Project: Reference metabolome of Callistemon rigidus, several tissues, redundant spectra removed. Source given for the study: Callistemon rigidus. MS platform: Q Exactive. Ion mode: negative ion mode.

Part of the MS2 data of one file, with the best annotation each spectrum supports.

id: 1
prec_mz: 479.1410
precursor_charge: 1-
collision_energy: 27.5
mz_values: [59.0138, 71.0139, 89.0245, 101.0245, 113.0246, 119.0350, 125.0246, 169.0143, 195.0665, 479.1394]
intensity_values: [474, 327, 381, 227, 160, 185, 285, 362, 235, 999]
annotation: ["C2H3O2-", "C3H3O2-", "C3H5O3-", "C4H5O3-", "C5H5O3-", "C4H7O4-", "C6H5O3-", "C7H5O5-", "C10H11O4-", "C19H27O14- (precursor)"]
Call: Composition C19H27O14-; not identified further. Estimated probability 0.98.

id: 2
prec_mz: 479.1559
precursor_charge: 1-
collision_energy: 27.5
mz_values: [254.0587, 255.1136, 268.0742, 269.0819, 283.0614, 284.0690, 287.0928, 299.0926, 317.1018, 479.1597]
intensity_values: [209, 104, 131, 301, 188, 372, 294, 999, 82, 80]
annotation: ["C15H10O4-•", null, "C16H12O4-•", "C16H13O4-", "C16H11O5-", "C16H12O5-•", "C16H15O5-", "C17H15O5-", null, "C23H27O11- (precursor)"]
Call: Ion C23H27O11-, likely [M-H]- of C23H28O11; structure open. Estimated probability 0.99.

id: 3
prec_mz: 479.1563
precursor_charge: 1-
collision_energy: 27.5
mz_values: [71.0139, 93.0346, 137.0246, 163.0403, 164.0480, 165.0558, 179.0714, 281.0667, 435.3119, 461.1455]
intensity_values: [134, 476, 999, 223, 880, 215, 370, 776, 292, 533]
annotation: ["C3H3O2-", "C6H5O-", "C7H5O3-", "C9H7O3-", "C9H8O3-•", "C9H9O3-", "C10H11O3-", "C13H13O7-", null, "C23H25O10-"]
Call: Ion C23H27O11-, likely [M-H]- of C23H28O11; structure open. Estimated probability 0.98.
